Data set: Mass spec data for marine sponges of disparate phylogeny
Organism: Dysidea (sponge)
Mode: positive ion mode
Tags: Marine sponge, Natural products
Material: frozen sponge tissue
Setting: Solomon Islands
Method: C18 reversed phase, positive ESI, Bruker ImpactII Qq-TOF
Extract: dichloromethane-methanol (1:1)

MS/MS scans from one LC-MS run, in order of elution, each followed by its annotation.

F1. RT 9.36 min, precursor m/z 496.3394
184.0728 ... 1000 (C5H15NO4P+)
496.3385 ... 312 (C24H51NO7P+ (precursor))
124.9996 ... 71 (C2H6O4P+)
86.0967 ... 62 (C5H12N+)
185.0766 ... 57
310.2400 ... 45
104.1069 ... 44 (C5H14NO+)
455.3415 ... 39
493.3421 ... 32
Result: [M+H]+ of LPC 16:0, C24H50NO7P (rule-based lipid annotation).

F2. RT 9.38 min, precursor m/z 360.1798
300.1588 ... 1000 (C18H22NO3+)
360.1800 ... 812 (C20H26NO5+ (precursor))
272.1639 ... 680 (C17H22NO2+)
224.0549 ... 428 (C10H10NO5+)
301.1624 ... 184
273.1673 ... 120
196.0599 ... 112 (C9H10NO4+)
204.1014 ... 102 (C12H14NO2+)
166.0495 ... 91 (C8H8NO3+)
135.1164 ... 78
214.1222 ... 70 (C14H16NO+)
178.0857 ... 60 (C10H12NO2+)
228.1739 ... 54 (C16H22N+)
226.1586 ... 47 (C16H20N+)
121.1009 ... 45
225.0583 ... 44
105.0698 ... 38
107.0851 ... 35
138.0546 ... 34
93.0699 ... 34
Result: Ion C20H26NO5+, likely [M+H]+ of C20H25NO5; structure open.

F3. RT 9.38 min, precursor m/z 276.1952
276.1953 ... 1000 (C17H26NO2+ (precursor))
140.0702 ... 342 (C7H10NO2+)
125.0468 ... 108 (C6H7NO2+•)
244.1693 ... 43 (C16H22NO+)
126.0540 ... 37 (C6H8NO2+)
150.0908 ... 32 (C9H12NO+)
107.0854 ... 30 (C8H11+)
93.0699 ... 24 (C7H9+)
141.0731 ... 23
121.1011 ... 16
182.1179 ... 16 (C10H16NO2+)
135.1161 ... 16
105.0700 ... 13
192.1017 ... 12
112.0754 ... 11
119.0850 ... 10
Result: The ion is C17H26NO2+.

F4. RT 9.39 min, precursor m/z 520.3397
184.0732 ... 1000 (C5H15NO4P+)
520.3410 ... 944 (C26H51NO7P+ (precursor))
242.9741 ... 794
244.9707 ... 740
179.0023 ... 470
104.1070 ... 416 (C5H14NO+)
459.9382 ... 397
206.9971 ... 375
180.9995 ... 245
461.9362 ... 241
143.0255 ... 222
208.9945 ... 207
517.3374 ... 187
457.9408 ... 160
518.3395 ... 140
125.0002 ... 135 (C2H6O4P+)
246.9677 ... 131
86.0964 ... 120 (C5H12N+)
517.3772 ... 119
171.0203 ... 90 (C7H8O3P+)
518.3805 ... 76
159.1160 ... 71 (C12H15+)
Result: lysophosphatidylcholine; LPC 18:2; C26H50NO7P; [M+H]+.

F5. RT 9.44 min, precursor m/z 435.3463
399.3254 ... 1000 (C27H43O2+)
417.3362 ... 754 (C27H45O3+)
237.2213 ... 326 (C16H29O+)
95.0856 ... 318 (C7H11+)
400.3289 ... 301
219.2104 ... 279 (C16H27+)
109.1010 ... 246 (C8H13+)
418.3385 ... 228
435.3459 ... 197 (C27H47O4+ (precursor))
107.0856 ... 185 (C8H11+)
381.3152 ... 162 (C27H41O+)
263.1997 ... 139 (C17H27O2+)
81.0702 ... 132 (C6H9+)
157.1006 ... 117 (C12H13+)
133.1013 ... 112 (C10H13+)
135.1164 ... 101
417.2748 ... 100
121.1006 ... 98
175.1111 ... 94 (C12H15O+)
93.0702 ... 93 (C7H9+)
145.1008 ... 91 (C11H13+)
105.0694 ... 90 (C8H9+)
Result: The ion is C27H47O4+.

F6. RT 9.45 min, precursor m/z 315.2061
315.2063 ... 1000 (C19H27N2O2+ (precursor))
177.0654 ... 208 (C9H9N2O2+)
152.0707 ... 147 (C8H10NO2+)
150.0549 ... 120 (C8H8NO2+)
286.1804 ... 93 (C18H24NO2+)
145.0760 ... 65 (C9H9N2+)
313.1903 ... 59
288.1965 ... 47 (C18H26NO2+)
135.1172 ... 46
205.0967 ... 45 (C11H13N2O2+)
313.2463 ... 41
81.0700 ... 35 (C6H9+)
95.0854 ... 34 (C7H11+)
145.1007 ... 28 (C11H13+)
121.1011 ... 28
105.0698 ... 25 (C8H9+)
255.1831 ... 25
179.0820 ... 24 (C9H11N2O2+)
109.1007 ... 24 (C8H13+)
107.0855 ... 24 (C8H11+)
Result: Formula C19H26N2O2 ([M+H]+), rings plus double bonds: 8. No structure assigned.

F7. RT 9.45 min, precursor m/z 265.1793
233.1535 ... 1000 (C15H21O2+)
135.1167 ... 920
205.1587 ... 486 (C14H21O+)
93.0700 ... 353 (C7H9+)
231.1375 ... 249 (C15H19O2+)
234.1571 ... 202
107.0853 ... 141 (C8H11+)
136.1203 ... 99
187.1476 ... 92 (C14H19+)
119.0853 ... 91 (C9H11+)
105.0701 ... 72 (C8H9+)
173.1313 ... 70 (C13H17+)
206.1624 ... 68
185.1310 ... 66
145.1009 ... 61 (C11H13+)
91.0546 ... 57 (C7H7+)
171.1165 ... 55 (C13H15+)
131.0854 ... 54 (C10H11+)
81.0699 ... 46 (C6H9+)
265.1792 ... 43 (C16H25O3+ (precursor))
232.1410 ... 39
159.1161 ... 38
Result: Ion C16H25O3+, likely [M+H]+ of C16H24O3; structure open.
Structure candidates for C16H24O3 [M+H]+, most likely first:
- COC(=O)CCCC(=O)C12CC3CC(CC(C3)C1)C2 (in silico), p=8%
- methyl 3-(1-adamantyl)-2,2-dimethyl-3-oxopropanoate, COC(=O)C(C)(C)C(=O)C12CC3CC(CC(C3)C1)C2, p=4%
- something else, p=88%

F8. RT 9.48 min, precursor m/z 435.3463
399.3252 ... 1000 (C27H43O2+)
417.3362 ... 732 (C27H45O3+)
237.2210 ... 312 (C16H29O+)
95.0856 ... 308 (C7H11+)
400.3289 ... 274
219.2102 ... 266 (C16H27+)
109.1013 ... 226 (C8H13+)
418.3393 ... 206
417.2746 ... 176
435.3460 ... 174 (C27H47O4+ (precursor))
107.0855 ... 167 (C8H11+)
381.3151 ... 159 (C27H41O+)
93.0699 ... 134 (C7H9+)
263.2000 ... 131 (C17H27O2+)
81.0698 ... 128 (C6H9+)
133.1010 ... 106 (C10H13+)
157.1012 ... 104 (C12H13+)
175.1111 ... 102 (C12H15O+)
121.1011 ... 102
123.1162 ... 96 (C9H15+)
173.1318 ... 92 (C13H17+)
145.1007 ... 90 (C11H13+)
Result: The ion is C27H47O4+.

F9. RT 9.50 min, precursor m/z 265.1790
233.1531 ... 1000 (C15H21O2+)
135.1163 ... 924
205.1580 ... 480 (C14H21O+)
93.0701 ... 263 (C7H9+)
231.1371 ... 162 (C15H19O2+)
234.1566 ... 153
107.0854 ... 133 (C8H11+)
136.1195 ... 92
206.1622 ... 75
145.1010 ... 69 (C11H13+)
91.0545 ... 69 (C7H7+)
105.0694 ... 59 (C8H9+)
119.0852 ... 58 (C9H11+)
185.1324 ... 56 (C14H17+)
131.0851 ... 53 (C10H11+)
171.1164 ... 47 (C13H15+)
187.1483 ... 45 (C14H19+)
173.1313 ... 44 (C13H17+)
Result: Ion C16H25O3+, likely [M+H]+ of C16H24O3; structure open.
Structure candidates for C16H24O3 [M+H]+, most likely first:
- COC(=O)CCCC(=O)C12CC3CC(CC(C3)C1)C2 (in silico), p=8%
- methyl 3-(1-adamantyl)-2,2-dimethyl-3-oxopropanoate, COC(=O)C(C)(C)C(=O)C12CC3CC(CC(C3)C1)C2, p=4%
- something else, p=88%

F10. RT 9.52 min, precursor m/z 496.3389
184.0728 ... 1000 (C5H15NO4P+)
496.3388 ... 368 (C24H51NO7P+ (precursor))
124.9995 ... 109 (C2H6O4P+)
104.1069 ... 92 (C5H14NO+)
86.0965 ... 92 (C5H12N+)
185.0760 ... 62
Result: [M+H]+ of LPC 16:0, C24H50NO7P (rule-based lipid annotation). The spectrum gives chain length, not branching or attachment site.

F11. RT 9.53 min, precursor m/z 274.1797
138.0546 ... 1000 (C7H8NO2+)
274.1797 ... 717 (C17H24NO2+ (precursor))
110.0598 ... 114 (C6H8NO+)
139.0579 ... 76
140.0702 ... 51 (C7H10NO2+)
Result: Ion formula probably C17H24NO2+.

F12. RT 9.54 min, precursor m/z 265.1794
233.1531 ... 1000 (C15H21O2+)
135.1164 ... 878
205.1581 ... 379 (C14H21O+)
93.0697 ... 270 (C7H9+)
234.1572 ... 163
107.0854 ... 157 (C8H11+)
231.1375 ... 157 (C15H19O2+)
136.1200 ... 90
185.1331 ... 74 (C14H17+)
91.0540 ... 73 (C7H7+)
206.1613 ... 70
119.0856 ... 66 (C9H11+)
81.0699 ... 58 (C6H9+)
131.0852 ... 57 (C10H11+)
173.1321 ... 54 (C13H17+)
Result: Ion C16H25O3+, likely [M+H]+ of C16H24O3; structure open.
Structure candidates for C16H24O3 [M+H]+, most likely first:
- COC(=O)CCCC(=O)C12CC3CC(CC(C3)C1)C2 (in silico), p=8%
- methyl 3-(1-adamantyl)-2,2-dimethyl-3-oxopropanoate, COC(=O)C(C)(C)C(=O)C12CC3CC(CC(C3)C1)C2, p=4%
- something else, p=88%

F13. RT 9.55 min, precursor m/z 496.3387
184.0728 ... 1000 (C5H15NO4P+)
496.3392 ... 453 (C24H51NO7P+ (precursor))
104.1070 ... 142 (C5H14NO+)
124.9996 ... 113 (C2H6O4P+)
86.0966 ... 95 (C5H12N+)
185.0761 ... 61
Result: LPC 16:0, C24H50NO7P, [M+H]+; lysophosphatidylcholine by its class-specific fragments. The spectrum gives chain length, not branching or attachment site.

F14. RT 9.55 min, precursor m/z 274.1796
138.0546 ... 1000 (C7H8NO2+)
274.1796 ... 679 (C17H24NO2+ (precursor))
110.0599 ... 113 (C6H8NO+)
139.0578 ... 74
140.0698 ... 45 (C7H10NO2+)
Result: Ion formula probably C17H24NO2+.

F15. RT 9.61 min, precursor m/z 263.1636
231.1376 ... 1000 (C15H19O2+)
121.1010 ... 789
203.1426 ... 599 (C14H19O+)
93.0702 ... 231 (C7H9+)
185.1324 ... 193 (C14H17+)
232.1414 ... 167
189.1268 ... 154 (C13H17O+)
245.1528 ... 146 (C16H21O2+)
119.0854 ... 146 (C9H11+)
105.0695 ... 140 (C8H9+)
135.1165 ... 109
145.1010 ... 107 (C11H13+)
159.1162 ... 103 (C12H15+)
213.1265 ... 101 (C15H17O+)
233.1526 ... 99 (C15H21O2+)
263.1641 ... 95 (C16H23O3+ (precursor))
143.0851 ... 92 (C11H11+)
161.1318 ... 88 (C12H17+)
122.1044 ... 77
187.1479 ... 77 (C14H19+)
204.1459 ... 73
81.0700 ... 62 (C6H9+)
Result: The ion is C16H23O3+.

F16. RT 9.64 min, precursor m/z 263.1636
231.1373 ... 1000 (C15H19O2+)
121.1009 ... 882
203.1424 ... 576 (C14H19O+)
93.0699 ... 204 (C7H9+)
185.1319 ... 187 (C14H17+)
232.1408 ... 167
189.1269 ... 163 (C13H17O+)
105.0696 ... 138 (C8H9+)
119.0853 ... 132 (C9H11+)
245.1530 ... 126 (C16H21O2+)
159.1164 ... 120 (C12H15+)
145.1009 ... 107 (C11H13+)
213.1269 ... 90 (C15H17O+)
204.1460 ... 89
161.1319 ... 86 (C12H17+)
263.1636 ... 85 (C16H23O3+ (precursor))
187.1473 ... 82 (C14H19+)
122.1042 ... 82
143.0852 ... 80 (C11H11+)
157.1006 ... 66 (C12H13+)
81.0699 ... 65 (C6H9+)
137.0593 ... 62 (C8H9O2+)
Result: The ion is C16H23O3+.

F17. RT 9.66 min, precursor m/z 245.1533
185.1319 ... 1000 (C14H17+)
245.1530 ... 959 (C16H21O2+ (precursor))
143.0851 ... 377 (C11H11+)
213.1269 ... 250 (C15H17O+)
105.0697 ... 194 (C8H9+)
157.1006 ... 176 (C12H13+)
186.1350 ... 162
129.0690 ... 131 (C10H9+)
142.0767 ... 125 (C11H10+•)
170.1089 ... 107 (C13H14+•)
93.0704 ... 105 (C7H9+)
171.1153 ... 104
128.0620 ... 100 (C10H8+•)
156.0932 ... 98
91.0544 ... 85 (C7H7+)
107.0850 ... 68 (C8H11+)
131.0852 ... 68 (C10H11+)
81.0702 ... 66 (C6H9+)
155.0845 ... 65 (C12H11+)
79.0540 ... 58 (C6H7+)
119.0858 ... 54 (C9H11+)
144.0905 ... 50
Result: The ion is C16H21O2+.

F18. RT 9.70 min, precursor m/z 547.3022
285.1456 ... 1000 (C16H22NaO3+)
286.1491 ... 168
184.0729 ... 125 (C9H12O4+•)
Result: The ion is C32H44NaO6+.

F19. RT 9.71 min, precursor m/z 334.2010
302.1743 ... 1000 (C18H24NO3+)
185.1318 ... 225 (C14H17+)
303.1776 ... 187
334.2004 ... 166 (C19H28NO4+ (precursor))
242.1532 ... 159 (C16H20NO+)
213.1270 ... 92 (C15H17O+)
143.0852 ... 85 (C11H11+)
270.1483 ... 55 (C17H20NO2+)
119.0852 ... 49 (C9H11+)
157.1007 ... 45 (C12H13+)
121.1010 ... 43
93.0698 ... 41 (C7H9+)
105.0697 ... 37
186.1356 ... 33
Result: Ion C19H28NO4+, likely [M+H]+ of C19H27NO4; structure open.

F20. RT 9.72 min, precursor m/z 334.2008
302.1743 ... 1000 (C18H24NO3+)
185.1319 ... 235 (C14H17+)
303.1778 ... 177
334.2007 ... 176 (C19H28NO4+ (precursor))
242.1532 ... 170 (C16H20NO+)
213.1265 ... 95 (C15H17O+)
143.0851 ... 84 (C11H11+)
270.1486 ... 54 (C17H20NO2+)
119.0853 ... 47 (C9H11+)
157.1008 ... 44 (C12H13+)
121.1009 ... 40
93.0698 ... 40
105.0695 ... 37
186.1352 ... 37
182.0806 ... 31
119.0488 ... 31
Result: Ion C19H28NO4+, likely [M+H]+ of C19H27NO4; structure open.

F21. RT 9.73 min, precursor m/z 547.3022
285.1454 ... 1000 (C16H22NaO3+)
286.1489 ... 171
184.0728 ... 166 (C9H12O4+•)
Result: The ion is C32H44NaO6+.

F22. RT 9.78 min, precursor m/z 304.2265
304.2267 ... 1000 (C19H30NO2+ (precursor))
231.1373 ... 717 (C15H19O2+)
121.1011 ... 632
203.1428 ... 290 (C14H19O+)
302.1748 ... 208
119.0854 ... 148 (C9H11+)
93.0700 ... 140 (C7H9+)
159.1165 ... 137 (C12H15+)
232.1413 ... 116
185.1322 ... 116 (C14H17+)
189.1272 ... 113 (C13H17O+)
145.1009 ... 105 (C11H13+)
286.2164 ... 97 (C19H28NO+)
242.1531 ... 90 (C16H20NO+)
91.0545 ... 88 (C7H7+)
161.1319 ... 78 (C12H17+)
187.1478 ... 78 (C14H19+)
81.0703 ... 75 (C6H9+)
105.0699 ... 72 (C8H9+)
213.1270 ... 68
168.1019 ... 65 (C9H14NO2+)
122.1040 ... 64
Result: The ion is C19H30NO2+.

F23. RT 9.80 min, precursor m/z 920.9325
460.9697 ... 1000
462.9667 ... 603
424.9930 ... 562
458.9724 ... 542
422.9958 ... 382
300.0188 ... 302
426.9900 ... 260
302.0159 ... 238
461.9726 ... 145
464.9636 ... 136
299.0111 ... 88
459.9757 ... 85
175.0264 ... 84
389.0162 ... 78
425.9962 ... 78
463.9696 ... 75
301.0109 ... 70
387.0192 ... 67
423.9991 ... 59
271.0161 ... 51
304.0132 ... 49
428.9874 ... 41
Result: No confident match or formula.

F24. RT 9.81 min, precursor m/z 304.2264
304.2265 ... 1000 (C19H30NO2+ (precursor))
231.1374 ... 770 (C15H19O2+)
121.1010 ... 637
203.1427 ... 333 (C14H19O+)
119.0854 ... 123 (C9H11+)
159.1167 ... 122 (C12H15+)
189.1270 ... 119 (C13H17O+)
93.0701 ... 115 (C7H9+)
232.1411 ... 114
185.1320 ... 104 (C14H17+)
145.1006 ... 93 (C11H13+)
161.1321 ... 85 (C12H17+)
302.1747 ... 83
105.0698 ... 73 (C8H9+)
137.1322 ... 70 (C10H17+)
81.0702 ... 61 (C6H9+)
168.1017 ... 59 (C9H14NO2+)
122.1043 ... 59
157.1006 ... 56 (C12H13+)
213.1272 ... 55
187.1476 ... 53 (C14H19+)
171.1165 ... 48 (C13H15+)
Result: The ion is C19H30NO2+.

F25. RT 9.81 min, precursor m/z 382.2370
382.2369 ... 1000 (C24H32NO3+ (precursor))
121.0645 ... 693 (C8H9O+)
122.0684 ... 54
380.2207 ... 48
246.1117 ... 34 (C14H16NO3+)
103.0542 ... 33 (C8H7+)
185.1317 ... 32 (C14H17+)
93.0699 ... 32 (C7H9+)
245.1535 ... 31 (C16H21O2+)
334.2158 ... 27
262.1808 ... 27
91.0542 ... 24
380.2789 ... 23
126.0550 ... 23
230.1527 ... 22
Result: The ion is C24H32NO3+.
